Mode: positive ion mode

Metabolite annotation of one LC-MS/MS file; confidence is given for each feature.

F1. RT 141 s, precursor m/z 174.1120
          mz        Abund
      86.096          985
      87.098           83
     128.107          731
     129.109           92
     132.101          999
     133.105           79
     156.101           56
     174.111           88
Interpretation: Level 2: N-acetyl-l-leucine | C8H15NO3 | [M+H]+ | CC(C)CC(NC(C)=O)C(=O)O No standard was run, so an isomer is possible.
Annotated peaks: 174.111 C8H16NO3+ (precursor); 156.101 C8H14NO2+ (H2O lost); 132.101 C6H14NO2+ (C2H2O lost); 128.107 C7H14NO+ (CH2O2 lost); 86.096 C5H12N+ (C3H4O3 lost)

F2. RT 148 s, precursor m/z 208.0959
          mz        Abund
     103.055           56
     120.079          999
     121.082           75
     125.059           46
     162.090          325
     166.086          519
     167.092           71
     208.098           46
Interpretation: Level 2: N-acetylphenylalanine | C11H13NO3 | [M+H]+ | CC(=O)NC(Cc1ccccc1)C(=O)O.
Annotated peaks: 208.098 C11H14NO3+ (precursor); 166.086 C9H12NO2+ (C2H2O lost); 162.090 C10H12NO+ (CH2O2 lost); 120.079 C8H10N+ phenylalanine immonium; 103.055 C8H7+

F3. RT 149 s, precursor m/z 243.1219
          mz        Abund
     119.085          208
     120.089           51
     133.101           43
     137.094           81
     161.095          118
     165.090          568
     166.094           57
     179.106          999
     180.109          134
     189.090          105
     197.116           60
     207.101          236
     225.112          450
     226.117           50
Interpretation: Likely formula C12H18O5 ([M+H]+, ion C12H19O5+). (p = 0.99).
Annotated peaks: 225.112 C12H17O4+ (H2O lost); 207.101 C12H15O3+ (2 H2O lost); 197.116 C11H17O3+ (CH2O2 lost); 189.090 C12H13O2+ (3 H2O lost); 179.106 C11H15O2+ (CH2O2 + H2O lost); 165.090 C10H13O2+ (C2H6O3 lost); 161.095 C11H13O+ (CH6O4 lost); 137.094 C9H13O+; 133.101 C10H13+; 119.085 C9H11+
Chance of each structure for C12H18O5 [M+H]+: O=C(O)CCC12CCCCC1(O)OC(=O)CC2 0.10; O=C(O)CCC1(CCC(=O)O)CCCCC1=O 0.09; O=C(O)CCCCC1C(=O)CCC1CC(=O)O (in silico) 0.07; CC1CCC(CC(=O)O)C(CCC(=O)O)C1=O 0.05; 3-[3-(2-carboxyethyl)-2-oxocyclohexyl]propanoic acid, O=C(O)CCC1CCCC(CCC(=O)O)C1=O 0.04; other 0.65

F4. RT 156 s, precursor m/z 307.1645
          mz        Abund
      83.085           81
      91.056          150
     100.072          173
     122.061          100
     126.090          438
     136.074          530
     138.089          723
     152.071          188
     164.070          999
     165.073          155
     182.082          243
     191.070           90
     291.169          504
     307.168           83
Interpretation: The ion is C16H23N2O4+. (p = 0.98).
Annotated peaks: 191.070 C11H11O3+; 182.082 C9H12NO3+; 164.070 C9H10NO2+; 152.071 C8H10NO2+; 136.074 C8H10NO+; 126.090 C7H12NO+; 83.085 C6H11+

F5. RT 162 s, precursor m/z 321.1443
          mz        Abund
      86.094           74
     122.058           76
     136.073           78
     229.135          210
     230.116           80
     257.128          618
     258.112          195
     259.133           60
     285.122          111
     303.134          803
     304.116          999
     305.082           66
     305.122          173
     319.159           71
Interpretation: The ion is C16H21N2O5+. (p = 1.00).
Annotated peaks: 304.116 C16H18NO5+ (NH3 lost); 303.134 C16H19N2O4+ (H2O lost); 285.122 C16H17N2O3+ (2 H2O lost); 258.112 C15H16NO3+ (CH5NO2 lost); 257.128 C15H17N2O2+ (CH2O2 + H2O lost); 230.116 C14H16NO2+ (C2H5NO3 lost)

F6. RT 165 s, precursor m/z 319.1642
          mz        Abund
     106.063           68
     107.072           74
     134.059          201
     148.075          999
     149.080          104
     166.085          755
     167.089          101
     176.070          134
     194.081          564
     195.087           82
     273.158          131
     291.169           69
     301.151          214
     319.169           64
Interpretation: Likely formula C17H22N2O4 ([M+H]+, ion C17H23N2O4+). (p = 0.84).
Annotated peaks: 301.151 C17H21N2O3+ (H2O lost); 291.169 C16H23N2O3+ (CO lost); 273.158 C16H21N2O2+ (CH2O2 lost); 194.081 C10H12NO3+; 176.070 C10H10NO2+; 166.085 C9H12NO2+; 148.075 C9H10NO+; 134.059 C8H8NO+

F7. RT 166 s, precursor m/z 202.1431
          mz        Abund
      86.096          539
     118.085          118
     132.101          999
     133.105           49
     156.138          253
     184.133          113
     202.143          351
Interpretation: Likely formula C10H19NO3 ([M+H]+, ion C10H20NO3+). Likely class: Carboxylic acids and derivatives. (p = 0.82).
Annotated peaks: 202.143 C10H20NO3+ (precursor); 184.133 C10H18NO2+ (H2O lost); 156.138 C9H18NO+ (CH2O2 lost); 132.101 C6H14NO2+ (C4H6O lost); 118.085 C5H12NO2+ (C5H8O lost); 86.096 C5H12N+
Chance of each structure for C10H19NO3 [M+H]+: 3-methyl-2-(2-methylpropanoylamino)pentanoic acid, CCC(C)C(NC(=O)C(C)C)C(=O)O 0.06; C4:0 N-Acyl Leucine, CCCC(=O)NC(CC(C)C)C(=O)O 0.04; other 0.90

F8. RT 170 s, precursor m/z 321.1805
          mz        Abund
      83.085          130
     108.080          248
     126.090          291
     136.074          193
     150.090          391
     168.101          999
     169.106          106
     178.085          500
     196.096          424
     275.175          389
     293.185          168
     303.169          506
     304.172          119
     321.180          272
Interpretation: The ion is C17H25N2O4+. (p = 1.00).
Annotated peaks: 321.180 C17H25N2O4+ (precursor); 303.169 C17H23N2O3+ (H2O lost); 293.185 C16H25N2O3+ (CO lost); 275.175 C16H23N2O2+ (CH2O2 lost); 196.096 C10H14NO3+; 178.085 C10H12NO2+; 168.101 C9H14NO2+; 150.090 C9H12NO+; 136.074 C8H10NO+; 126.090 C7H12NO+; 108.080 C7H10N+; 83.085 C6H11+

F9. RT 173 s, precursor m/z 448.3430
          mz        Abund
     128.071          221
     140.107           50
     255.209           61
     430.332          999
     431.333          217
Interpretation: The ion is C27H46NO4+. (p = 1.00).
Annotated peaks: 430.332 C27H44NO3+ (H2O lost); 255.209 C19H27+; 140.107 C8H14NO+; 128.071 C6H10NO2+

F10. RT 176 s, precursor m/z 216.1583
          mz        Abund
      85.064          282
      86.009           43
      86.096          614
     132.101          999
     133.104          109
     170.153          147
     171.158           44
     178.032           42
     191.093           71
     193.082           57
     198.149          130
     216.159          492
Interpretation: Likely formula C11H21NO3 ([M+H]+, ion C11H22NO3+). (p = 0.96).
Annotated peaks: 216.159 C11H22NO3+ (precursor); 198.149 C11H20NO2+ (H2O lost); 170.153 C10H20NO+ (CH2O2 lost); 132.101 C6H14NO2+ (C5H8O lost); 86.096 C5H12N+; 85.064 C5H9O+
Chance of each structure for C11H21NO3 [M+H]+: 4-methyl-2-(3-methylbutanoylamino)pentanoic acid, CC(C)CC(=O)NC(CC(C)C)C(=O)O (in silico) 0.05; 4-methyl-2-(2-methylbutanoylamino)pentanoic acid, CCC(C)C(=O)NC(CC(C)C)C(=O)O 0.05; other 0.90

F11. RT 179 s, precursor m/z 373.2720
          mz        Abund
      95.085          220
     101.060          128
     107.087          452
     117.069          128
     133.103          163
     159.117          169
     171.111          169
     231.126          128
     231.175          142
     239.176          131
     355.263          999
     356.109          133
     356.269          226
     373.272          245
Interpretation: The ion is C24H37O3+. (p = 0.93).
Annotated peaks: 373.272 C24H37O3+ (precursor); 355.263 C24H35O2+ (H2O lost); 231.175 C16H23O+; 159.117 C12H15+; 117.069 C9H9+; 101.060 C5H9O2+; 95.085 C7H11+

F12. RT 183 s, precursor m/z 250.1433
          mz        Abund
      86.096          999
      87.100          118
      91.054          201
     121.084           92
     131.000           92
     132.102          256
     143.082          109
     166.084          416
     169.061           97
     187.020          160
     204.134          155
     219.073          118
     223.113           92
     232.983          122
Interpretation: The ion is C14H20NO3+. Likely class: Carboxylic acids and derivatives. (p = 0.99).
Annotated peaks: 132.102 C6H14NO2+; 91.054 C7H7+; 86.096 C5H12N+

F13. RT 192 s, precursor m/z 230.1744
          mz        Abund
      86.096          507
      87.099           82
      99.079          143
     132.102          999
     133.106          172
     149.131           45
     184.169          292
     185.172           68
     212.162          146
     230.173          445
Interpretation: Likely formula C12H23NO3 ([M+H]+, ion C12H24NO3+). (p = 0.97).
Annotated peaks: 230.173 C12H24NO3+ (precursor); 184.169 C11H22NO+ (CH2O2 lost); 149.131 C11H17+ (CH7NO3 lost); 132.102 C6H14NO2+ (C6H10O lost); 99.079 C6H11O+; 86.096 C5H12N+

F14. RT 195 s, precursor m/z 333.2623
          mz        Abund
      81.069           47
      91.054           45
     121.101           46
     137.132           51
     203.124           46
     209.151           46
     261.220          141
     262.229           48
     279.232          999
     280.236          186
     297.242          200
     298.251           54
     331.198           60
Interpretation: Likely formula C18H36O5 ([M+H]+, ion C18H37O5+). Likely class: Fatty Acyls. (p = 0.95).
Annotated peaks: 297.242 C18H33O3+ (2 H2O lost); 279.232 C18H31O2+ (3 H2O lost); 261.220 C18H29O+ (H8O4 lost); 137.132 C10H17+; 121.101 C9H13+; 91.054 C7H7+; 81.069 C6H9+

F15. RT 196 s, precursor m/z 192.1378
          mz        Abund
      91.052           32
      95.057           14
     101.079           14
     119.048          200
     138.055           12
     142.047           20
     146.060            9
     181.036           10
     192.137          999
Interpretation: The ion is C12H18NO+. Likely class: Benzene and substituted derivatives. (p = 1.00).
Annotated peaks: 192.137 C12H18NO+ (precursor); 119.048 C8H7O+ (C4H11N lost)

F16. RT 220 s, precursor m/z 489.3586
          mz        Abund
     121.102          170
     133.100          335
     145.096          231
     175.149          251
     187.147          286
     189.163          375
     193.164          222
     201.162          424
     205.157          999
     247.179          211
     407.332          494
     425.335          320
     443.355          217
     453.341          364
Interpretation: The ion is C30H49O5+. (p = 0.99).
Annotated peaks: 407.332 C29H43O+ (CH6O4 lost); 205.157 C14H21O+; 201.162 C15H21+; 189.163 C14H21+; 187.147 C14H19+; 175.149 C13H19+; 133.100 C10H13+
Chance of each structure for C30H48O5 [M+H]+: euscaphic acid, CC1CCC2(C(=O)O)CCC3(C)C(=CCC4C5(C)CC(O)C(O)C(C)(C)C5CCC43C)C2C1(C)O 0.07; Asiatic Acid, CC1CCC2(C(=O)O)CCC3(C)C(=CCC4C5(C)CC(O)C(O)C(C)(CO)C5CCC43C)C2C1C 0.03; other 0.90

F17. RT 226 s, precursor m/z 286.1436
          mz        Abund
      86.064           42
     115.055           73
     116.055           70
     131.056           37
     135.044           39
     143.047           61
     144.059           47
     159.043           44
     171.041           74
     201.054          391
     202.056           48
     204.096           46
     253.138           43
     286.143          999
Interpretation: The ion is C17H20NO3+. (p = 1.00).
Annotated peaks: 286.143 C17H20NO3+ (precursor); 201.054 C12H9O3+ (C5H11N lost); 159.043 C10H7O2+; 135.044 C8H7O2+; 115.055 C9H7+

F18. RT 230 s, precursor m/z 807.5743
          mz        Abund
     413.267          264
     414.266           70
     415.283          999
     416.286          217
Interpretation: The ion is C48H80NaO8+. (p = 1.00)

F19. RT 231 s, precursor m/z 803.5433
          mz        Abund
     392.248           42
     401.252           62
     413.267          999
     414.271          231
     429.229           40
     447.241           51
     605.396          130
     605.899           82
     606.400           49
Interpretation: The ion is C48H76NaO8+. (p = 1.00).
Annotated peaks: 605.396 C33H58NaO8+

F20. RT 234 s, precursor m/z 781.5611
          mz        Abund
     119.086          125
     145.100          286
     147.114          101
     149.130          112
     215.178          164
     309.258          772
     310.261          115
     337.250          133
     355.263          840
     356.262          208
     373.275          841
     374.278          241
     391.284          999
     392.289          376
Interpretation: The ion is C48H77O8+. Likely class: Steroids and steroid derivatives. (p = 1.00).
Annotated peaks: 391.284 C24H39O4+; 355.263 C24H35O2+; 337.250 C24H33O+; 309.258 C23H33+; 215.178 C16H23+; 145.100 C11H13+; 119.086 C9H11+

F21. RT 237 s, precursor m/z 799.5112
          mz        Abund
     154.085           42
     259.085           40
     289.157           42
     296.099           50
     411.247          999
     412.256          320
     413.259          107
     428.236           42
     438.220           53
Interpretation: The ion is C48H72NaO8+. (p = 0.94).
Annotated peaks: 412.256 C24H37NaO4+•; 411.247 C24H36NaO4+

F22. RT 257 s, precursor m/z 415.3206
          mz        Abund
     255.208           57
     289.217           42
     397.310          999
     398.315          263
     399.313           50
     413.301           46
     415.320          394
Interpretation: The ion is C27H43O3+. (p = 1.00).
Annotated peaks: 415.320 C27H43O3+ (precursor); 397.310 C27H41O2+ (H2O lost); 289.217 C19H29O2+

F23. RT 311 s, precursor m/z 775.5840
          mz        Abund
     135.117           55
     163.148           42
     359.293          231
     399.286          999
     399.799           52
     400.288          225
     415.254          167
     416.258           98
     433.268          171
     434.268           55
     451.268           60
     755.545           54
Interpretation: The ion is C48H80NaO6+. (p = 1.00).
Annotated peaks: 433.268 C27H38NaO3+; 359.293 C24H39O2+; 163.148 C12H19+; 135.117 C10H15+

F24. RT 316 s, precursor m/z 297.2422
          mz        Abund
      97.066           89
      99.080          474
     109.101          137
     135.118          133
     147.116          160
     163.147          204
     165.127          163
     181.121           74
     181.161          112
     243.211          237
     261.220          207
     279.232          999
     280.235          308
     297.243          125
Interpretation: The ion is C18H33O3+. (p = 1.00).
Annotated peaks: 297.243 C18H33O3+ (precursor); 279.232 C18H31O2+ (H2O lost); 261.220 C18H29O+ (2 H2O lost); 243.211 C18H27+ (3 H2O lost); 181.121 C11H17O2+; 165.127 C11H17O+; 163.147 C12H19+; 147.116 C11H15+; 109.101 C8H13+; 99.080 C6H11O+

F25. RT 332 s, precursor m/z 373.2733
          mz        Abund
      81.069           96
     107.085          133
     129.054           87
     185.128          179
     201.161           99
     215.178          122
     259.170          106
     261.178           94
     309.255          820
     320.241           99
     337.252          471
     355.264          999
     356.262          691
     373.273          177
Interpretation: The ion is C24H37O3+. (p = 1.00).
Annotated peaks: 373.273 C24H37O3+ (precursor); 355.264 C24H35O2+ (H2O lost); 337.252 C24H33O+ (2 H2O lost); 309.255 C23H33+ (CH2O2 + H2O lost); 259.170 C17H23O2+; 215.178 C16H23+; 129.054 C6H9O3+; 107.085 C8H11+; 81.069 C6H9+

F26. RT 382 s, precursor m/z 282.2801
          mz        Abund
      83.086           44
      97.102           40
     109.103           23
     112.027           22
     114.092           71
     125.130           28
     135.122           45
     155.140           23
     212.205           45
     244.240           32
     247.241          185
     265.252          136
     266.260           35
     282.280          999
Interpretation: The ion is C18H36NO+. (p = 0.91).
Annotated peaks: 282.280 C18H36NO+ (precursor); 265.252 C18H33O+ (NH3 lost); 247.241 C18H31+ (H2O + NH3 lost); 114.092 C6H12NO+; 97.102 C7H13+; 83.086 C6H11+

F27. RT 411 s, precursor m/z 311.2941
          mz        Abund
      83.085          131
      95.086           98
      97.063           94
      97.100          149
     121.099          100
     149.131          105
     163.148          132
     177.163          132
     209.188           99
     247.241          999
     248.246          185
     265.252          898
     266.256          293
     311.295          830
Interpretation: Likely formula C20H38O2 ([M+H]+, ion C20H39O2+). (p = 0.97).
Annotated peaks: 311.295 C20H39O2+ (precursor); 265.252 C18H33O+ (C2H6O lost); 247.241 C18H31+ (C2H8O2 lost); 209.188 C14H25O+; 163.148 C12H19+; 149.131 C11H17+; 95.086 C7H11+; 83.085 C6H11+

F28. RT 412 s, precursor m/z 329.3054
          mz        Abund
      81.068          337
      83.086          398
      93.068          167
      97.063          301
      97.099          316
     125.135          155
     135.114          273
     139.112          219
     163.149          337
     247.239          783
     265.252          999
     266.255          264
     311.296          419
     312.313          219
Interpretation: The ion is C20H41O3+. Likely class: Fatty Acyls. (p = 0.92).
Annotated peaks: 265.252 C18H33O+ (C2H8O2 lost); 247.239 C18H31+ (C2H10O3 lost); 163.149 C12H19+; 139.112 C9H15O+; 97.063 C6H9O+; 93.068 C7H9+; 83.086 C6H11+; 81.068 C6H9+

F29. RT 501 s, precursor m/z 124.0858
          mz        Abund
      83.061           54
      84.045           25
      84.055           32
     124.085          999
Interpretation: The ion is C6H10N3+. (p = 1.00).
Annotated peaks: 124.085 C6H10N3+ (precursor); 84.055 C3H6N3+ (C3H4 lost); 83.061 C4H7N2+ (C2H3N lost)

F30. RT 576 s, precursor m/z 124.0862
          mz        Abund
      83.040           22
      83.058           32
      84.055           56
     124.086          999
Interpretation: The ion is C6H10N3+. (p = 1.00).
Annotated peaks: 124.086 C6H10N3+ (precursor); 84.055 C3H6N3+ (C3H4 lost)
